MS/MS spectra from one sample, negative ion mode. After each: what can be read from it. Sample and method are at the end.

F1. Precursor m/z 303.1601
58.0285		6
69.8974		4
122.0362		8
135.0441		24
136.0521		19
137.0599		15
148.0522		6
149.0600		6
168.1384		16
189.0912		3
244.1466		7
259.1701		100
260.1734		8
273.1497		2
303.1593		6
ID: Likely formula C18H24O4 ([M-H]-, ion C18H23O4-). CE 27.5.
Assigned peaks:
- 303.1593 C18H23O4- precursor
- 259.1701 C17H23O2-
- 149.0600 C9H9O2-
- 136.0521 C8H8O2-•

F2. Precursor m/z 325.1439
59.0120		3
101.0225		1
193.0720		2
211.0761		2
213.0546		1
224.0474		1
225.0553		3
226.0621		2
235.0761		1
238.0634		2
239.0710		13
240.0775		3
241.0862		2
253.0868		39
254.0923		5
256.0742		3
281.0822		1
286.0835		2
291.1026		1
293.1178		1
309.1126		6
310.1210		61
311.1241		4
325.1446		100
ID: Likely formula C20H22O4 ([M-H]-, ion C20H21O4-). CE 27.5.
Assigned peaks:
- 325.1446 C20H21O4- precursor
- 310.1210 C19H18O4-•
- 309.1126 C19H17O4-
- 253.0868 C16H13O3-
- 241.0862 C15H13O3-
- 239.0710 C15H11O3-
- 225.0553 C14H9O3-

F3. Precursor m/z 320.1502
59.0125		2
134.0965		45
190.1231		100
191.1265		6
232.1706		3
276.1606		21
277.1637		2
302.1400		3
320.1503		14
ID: Likely formula C17H23NO5 ([M-H]-, ion C17H22NO5-). Class: Carboxylic acids and derivatives. CE 27.5.
Assigned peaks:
- 320.1503 C17H22NO5- precursor
- 276.1606 C16H22NO3-
- 190.1231 C12H16NO-

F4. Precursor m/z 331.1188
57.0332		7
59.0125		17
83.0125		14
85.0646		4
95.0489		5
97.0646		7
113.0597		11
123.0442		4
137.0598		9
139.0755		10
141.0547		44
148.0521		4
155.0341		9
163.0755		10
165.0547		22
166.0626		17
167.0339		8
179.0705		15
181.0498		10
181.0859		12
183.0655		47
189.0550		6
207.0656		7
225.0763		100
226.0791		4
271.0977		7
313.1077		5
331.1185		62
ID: The ion is C18H19O6-. CE 27.5.
Assigned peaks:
- 331.1185 C18H19O6- precursor
- 313.1077 C18H17O5-
- 271.0977 C16H15O4-
- 225.0763 C11H13O5-
- 207.0656 C11H11O4-
- 189.0550 C11H9O3-
- 183.0655 C9H11O4-
- 181.0498 C9H9O4-
- 179.0705 C10H11O3-
- 155.0341 C7H7O4-

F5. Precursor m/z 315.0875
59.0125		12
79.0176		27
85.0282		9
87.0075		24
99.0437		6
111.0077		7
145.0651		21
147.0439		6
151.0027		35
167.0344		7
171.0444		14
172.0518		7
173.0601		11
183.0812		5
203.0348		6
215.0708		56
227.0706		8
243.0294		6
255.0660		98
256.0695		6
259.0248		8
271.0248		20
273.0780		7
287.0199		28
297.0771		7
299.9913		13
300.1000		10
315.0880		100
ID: The ion is C17H15O6-. CE 27.5.
Assigned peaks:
- 315.0880 C17H15O6- precursor
- 297.0771 C17H13O5-
- 273.0780 C15H13O5-
- 259.0248 C13H7O6-
- 255.0660 C15H11O4-
- 243.0294 C13H7O5-
- 227.0706 C14H11O3-
- 215.0708 C13H11O3-
- 203.0348 C11H7O4-
- 183.0812 C13H11O-
- 173.0601 C11H9O2-
- 171.0444 C11H7O2-
- 167.0344 C8H7O4-
- 145.0651 C10H9O-

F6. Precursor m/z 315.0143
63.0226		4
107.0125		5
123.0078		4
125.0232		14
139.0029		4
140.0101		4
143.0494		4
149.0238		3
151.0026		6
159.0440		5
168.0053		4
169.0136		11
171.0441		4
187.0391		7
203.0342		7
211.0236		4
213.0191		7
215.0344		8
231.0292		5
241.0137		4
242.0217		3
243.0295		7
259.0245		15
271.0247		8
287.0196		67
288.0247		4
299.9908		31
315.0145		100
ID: Likely formula C15H8O8 ([M-H]-, ion C15H7O8-). CE 27.5.
Assigned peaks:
- 315.0145 C15H7O8- precursor
- 259.0245 C13H7O6-
- 243.0295 C13H7O5-
- 231.0292 C12H7O5-
- 215.0344 C12H7O4-

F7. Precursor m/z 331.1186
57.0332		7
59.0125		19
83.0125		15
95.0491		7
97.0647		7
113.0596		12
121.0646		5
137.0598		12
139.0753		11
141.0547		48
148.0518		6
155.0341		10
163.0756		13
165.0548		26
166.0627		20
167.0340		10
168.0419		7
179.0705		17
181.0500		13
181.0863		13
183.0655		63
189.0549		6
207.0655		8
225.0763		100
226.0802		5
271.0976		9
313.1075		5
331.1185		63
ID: The ion is C18H19O6-. CE 27.5.
Assigned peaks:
- 331.1185 C18H19O6- precursor
- 313.1075 C18H17O5-
- 271.0976 C16H15O4-
- 225.0763 C11H13O5-
- 207.0655 C11H11O4-
- 189.0549 C11H9O3-
- 183.0655 C9H11O4-
- 181.0863 C10H13O3-
- 181.0500 C9H9O4-
- 179.0705 C10H11O3-
- 166.0627 C9H10O3-•
- 163.0756 C10H11O2-
- 155.0341 C7H7O4-

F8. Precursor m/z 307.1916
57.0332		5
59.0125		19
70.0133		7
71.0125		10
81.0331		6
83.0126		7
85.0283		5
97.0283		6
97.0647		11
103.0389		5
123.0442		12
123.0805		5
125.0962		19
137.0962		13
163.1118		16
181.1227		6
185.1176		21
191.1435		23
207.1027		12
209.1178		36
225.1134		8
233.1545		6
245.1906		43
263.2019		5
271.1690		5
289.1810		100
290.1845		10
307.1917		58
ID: Likely formula C18H28O4 ([M-H]-, ion C18H27O4-). CE 27.5.
Assigned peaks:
- 307.1917 C18H27O4- precursor
- 289.1810 C18H25O3-
- 263.2019 C17H27O2-
- 245.1906 C17H25O-
- 233.1545 C15H21O2-
- 225.1134 C12H17O4-
- 209.1178 C12H17O3-
- 207.1027 C12H15O3-
- 191.1435 C13H19O-
- 185.1176 C10H17O3-
- 181.1227 C11H17O2-

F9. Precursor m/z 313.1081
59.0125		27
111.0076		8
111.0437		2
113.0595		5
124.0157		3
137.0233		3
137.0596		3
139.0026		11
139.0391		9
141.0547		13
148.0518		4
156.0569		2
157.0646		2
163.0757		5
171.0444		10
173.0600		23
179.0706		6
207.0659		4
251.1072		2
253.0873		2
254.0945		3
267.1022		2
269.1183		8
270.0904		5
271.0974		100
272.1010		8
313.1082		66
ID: Likely formula C18H18O5 ([M-H]-, ion C18H17O5-). CE 27.5.
Assigned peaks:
- 313.1082 C18H17O5- precursor
- 271.0974 C16H15O4-
- 269.1183 C17H17O3-
- 207.0659 C11H11O4-
- 179.0706 C10H11O3-
- 173.0600 C11H9O2-
- 171.0444 C11H7O2-
- 163.0757 C10H11O2-

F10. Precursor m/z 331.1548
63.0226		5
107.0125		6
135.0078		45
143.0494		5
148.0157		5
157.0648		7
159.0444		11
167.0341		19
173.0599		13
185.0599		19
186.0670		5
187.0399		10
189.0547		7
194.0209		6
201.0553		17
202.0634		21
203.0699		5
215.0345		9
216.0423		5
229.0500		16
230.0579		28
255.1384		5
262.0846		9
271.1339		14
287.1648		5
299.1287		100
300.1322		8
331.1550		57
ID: The ion is C19H23O5-. CE 27.5.
Assigned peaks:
- 331.1550 C19H23O5- precursor
- 299.1287 C18H19O4-
- 287.1648 C18H23O3-
- 271.1339 C17H19O3-
- 255.1384 C17H19O2-
- 230.0579 C13H10O4-•
- 229.0500 C13H9O4-
- 215.0345 C12H7O4-
- 202.0634 C12H10O3-•
- 201.0553 C12H9O3-
- 187.0399 C11H7O3-
- 185.0599 C12H9O2-
- 167.0341 C8H7O4-
- 159.0444 C10H7O2-
- 143.0494 C10H7O-

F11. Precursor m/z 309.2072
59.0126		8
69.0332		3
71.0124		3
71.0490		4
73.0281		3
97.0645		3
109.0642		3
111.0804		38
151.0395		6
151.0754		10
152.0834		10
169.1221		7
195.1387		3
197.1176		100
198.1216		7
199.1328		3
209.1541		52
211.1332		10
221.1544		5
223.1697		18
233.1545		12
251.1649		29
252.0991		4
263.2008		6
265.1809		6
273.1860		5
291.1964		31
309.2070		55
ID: The ion is C18H29O4-. CE 27.5.
Assigned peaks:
- 309.2070 C18H29O4- precursor
- 291.1964 C18H27O3-
- 273.1860 C18H25O2-
- 265.1809 C16H25O3-
- 263.2008 C17H27O2-
- 251.1649 C15H23O3-
- 233.1545 C15H21O2-
- 223.1697 C14H23O2-
- 221.1544 C14H21O2-
- 211.1332 C12H19O3-
- 209.1541 C13H21O2-
- 197.1176 C11H17O3-
- 152.0834 C9H12O2-•
- 151.0395 C8H7O3-

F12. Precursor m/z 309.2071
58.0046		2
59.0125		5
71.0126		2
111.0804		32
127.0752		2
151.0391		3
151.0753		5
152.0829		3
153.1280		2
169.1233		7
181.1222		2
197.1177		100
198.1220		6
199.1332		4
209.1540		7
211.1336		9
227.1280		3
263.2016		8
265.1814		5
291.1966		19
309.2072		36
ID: The ion is C18H29O4-. CE 27.5.
Assigned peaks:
- 309.2072 C18H29O4- precursor
- 291.1966 C18H27O3-
- 265.1814 C16H25O3-
- 263.2016 C17H27O2-
- 211.1336 C12H19O3-
- 209.1540 C13H21O2-
- 197.1177 C11H17O3-
- 169.1233 C10H17O2-

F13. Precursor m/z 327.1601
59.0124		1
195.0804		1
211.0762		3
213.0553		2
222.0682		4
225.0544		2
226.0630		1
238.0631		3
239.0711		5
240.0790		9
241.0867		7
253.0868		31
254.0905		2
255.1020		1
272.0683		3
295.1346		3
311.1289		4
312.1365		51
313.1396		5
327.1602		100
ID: Likely formula C20H24O4 ([M-H]-, ion C20H23O4-). CE 27.5.
Assigned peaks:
- 327.1602 C20H23O4- precursor
- 312.1365 C19H20O4-•
- 311.1289 C19H19O4-
- 295.1346 C19H19O3-
- 253.0868 C16H13O3-
- 241.0867 C15H13O3-
- 240.0790 C15H12O3-•
- 239.0711 C15H11O3-
- 213.0553 C13H9O3-
- 211.0762 C14H11O2-
Chance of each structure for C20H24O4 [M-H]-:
- COc1cc(O)c2c(c1)CCc1c-2ccc(O)c1CCC(C)(C)O (in silico) (0.09)
- COc1cc2cc(c1O)-c1cc(ccc1O)CCCC(O)CCC2 (0.03)
- something else (0.88)

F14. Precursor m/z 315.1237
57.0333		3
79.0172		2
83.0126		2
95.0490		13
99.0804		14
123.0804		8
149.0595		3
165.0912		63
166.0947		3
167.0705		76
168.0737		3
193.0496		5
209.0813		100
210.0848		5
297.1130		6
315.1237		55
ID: The ion is C18H19O5-. CE 27.5.
Assigned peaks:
- 315.1237 C18H19O5- precursor
- 297.1130 C18H17O4-
- 209.0813 C11H13O4-
- 167.0705 C9H11O3-

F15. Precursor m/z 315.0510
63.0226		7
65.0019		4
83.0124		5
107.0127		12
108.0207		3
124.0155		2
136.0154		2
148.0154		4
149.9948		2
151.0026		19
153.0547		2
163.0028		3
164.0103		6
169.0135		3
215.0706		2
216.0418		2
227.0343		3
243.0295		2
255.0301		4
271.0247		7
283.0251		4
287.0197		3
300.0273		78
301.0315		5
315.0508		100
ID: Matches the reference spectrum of Isorhamnetin. Formula C16H12O7, ion [M-H]-, structure COc1cc(-c2oc3cc(O)cc(O)c3c(=O)c2O)ccc1O. The isomer Tamarixetin (COc1ccc(-c2oc3cc(O)cc(O)c3c(=O)c2O)cc1O) fits about as well. (Flavonoids). CE 27.5.
Assigned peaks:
- 315.0508 C16H11O7- precursor
- 300.0273 C15H8O7-•
- 243.0295 C13H7O5-
- 227.0343 C13H7O4-
- 169.0135 C7H5O5-

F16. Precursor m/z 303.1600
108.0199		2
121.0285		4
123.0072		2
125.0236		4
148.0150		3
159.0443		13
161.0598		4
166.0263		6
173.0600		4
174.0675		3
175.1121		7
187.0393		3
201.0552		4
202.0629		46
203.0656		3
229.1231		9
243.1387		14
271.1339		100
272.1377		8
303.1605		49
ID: The ion is C18H23O4-. CE 27.5.
Assigned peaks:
- 303.1605 C18H23O4- precursor
- 271.1339 C17H19O3-
- 243.1387 C16H19O2-
- 229.1231 C15H17O2-
- 202.0629 C12H10O3-•
- 201.0552 C12H9O3-
- 175.1121 C12H15O-
- 159.0443 C10H7O2-

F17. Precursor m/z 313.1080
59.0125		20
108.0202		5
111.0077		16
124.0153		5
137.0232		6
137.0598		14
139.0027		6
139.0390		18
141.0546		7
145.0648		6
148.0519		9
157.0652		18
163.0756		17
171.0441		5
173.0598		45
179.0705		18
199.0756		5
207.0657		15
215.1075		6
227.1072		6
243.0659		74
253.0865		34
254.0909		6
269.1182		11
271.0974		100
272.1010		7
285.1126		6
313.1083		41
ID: The ion is C18H17O5-. CE 27.5.
Assigned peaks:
- 313.1083 C18H17O5- precursor
- 285.1126 C17H17O4-
- 271.0974 C16H15O4-
- 269.1182 C17H17O3-
- 253.0865 C16H13O3-
- 243.0659 C14H11O4-
- 227.1072 C15H15O2-
- 215.1075 C14H15O2-
- 207.0657 C11H11O4-
- 163.0756 C10H11O2-
- 157.0652 C11H9O-

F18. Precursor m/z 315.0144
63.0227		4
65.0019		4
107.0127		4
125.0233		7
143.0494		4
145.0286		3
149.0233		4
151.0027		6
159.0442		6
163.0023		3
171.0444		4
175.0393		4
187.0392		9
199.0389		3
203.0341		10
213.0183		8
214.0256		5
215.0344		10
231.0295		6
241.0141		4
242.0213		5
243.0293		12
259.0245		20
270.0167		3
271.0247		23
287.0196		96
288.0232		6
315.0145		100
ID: Likely formula C15H8O8 ([M-H]-, ion C15H7O8-). CE 27.5.
Assigned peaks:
- 315.0145 C15H7O8- precursor
- 259.0245 C13H7O6-
- 243.0293 C13H7O5-
- 231.0295 C12H7O5-
- 215.0344 C12H7O4-

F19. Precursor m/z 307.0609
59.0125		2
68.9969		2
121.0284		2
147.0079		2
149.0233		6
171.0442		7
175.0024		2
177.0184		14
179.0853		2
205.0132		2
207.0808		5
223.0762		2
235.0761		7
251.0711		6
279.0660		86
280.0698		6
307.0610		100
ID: Likely formula C18H12O5 ([M-H]-, ion C18H11O5-). CE 27.5.
Assigned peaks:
- 307.0610 C18H11O5- precursor
- 279.0660 C17H11O4-
- 251.0711 C16H11O3-
- 235.0761 C16H11O2-
- 207.0808 C15H11O-

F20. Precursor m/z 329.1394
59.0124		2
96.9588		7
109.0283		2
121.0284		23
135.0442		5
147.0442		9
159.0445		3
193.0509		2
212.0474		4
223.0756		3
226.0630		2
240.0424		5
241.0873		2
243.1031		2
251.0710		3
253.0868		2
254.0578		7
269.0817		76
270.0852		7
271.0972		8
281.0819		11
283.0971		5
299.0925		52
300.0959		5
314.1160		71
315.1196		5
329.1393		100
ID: Likely formula C19H22O5 ([M-H]-, ion C19H21O5-). CE 27.5.
Assigned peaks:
- 329.1393 C19H21O5- precursor
- 314.1160 C18H18O5-•
- 299.0925 C17H15O5-
- 283.0971 C17H15O4-
- 281.0819 C17H13O4-
- 271.0972 C16H15O4-
- 269.0817 C16H13O4-
- 159.0445 C10H7O2-
Chance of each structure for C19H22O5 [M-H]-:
- Fragransol B, COc1cc(C2Oc3c(OC)cc(CCO)cc3C2C)ccc1O (0.16)
- something else (0.84)

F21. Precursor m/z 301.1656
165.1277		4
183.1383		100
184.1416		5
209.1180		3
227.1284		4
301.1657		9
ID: Likely formula C15H26O6 ([M-H]-, ion C15H25O6-). CE 27.5.
Assigned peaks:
- 301.1657 C15H25O6- precursor
- 227.1284 C12H19O4-
- 183.1383 C11H19O2-
- 165.1277 C11H17O-

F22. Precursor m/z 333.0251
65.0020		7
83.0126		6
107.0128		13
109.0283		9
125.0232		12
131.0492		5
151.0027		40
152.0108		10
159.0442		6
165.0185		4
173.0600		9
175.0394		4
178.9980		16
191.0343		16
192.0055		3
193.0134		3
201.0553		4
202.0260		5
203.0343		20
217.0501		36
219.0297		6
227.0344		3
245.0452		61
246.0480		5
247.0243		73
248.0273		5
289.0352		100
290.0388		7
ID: The ion is C15H9O9-. CE 27.5.
Assigned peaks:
- 289.0352 C14H9O7-
- 247.0243 C12H7O6-
- 245.0452 C13H9O5-
- 219.0297 C11H7O5-
- 217.0501 C12H9O4-
- 203.0343 C11H7O4-

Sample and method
Source given for the study: Morella rubra
MS platform: Q Exactive
Dataset: Reference metabolome of Morella rubra, several tissues, redundant spectra removed
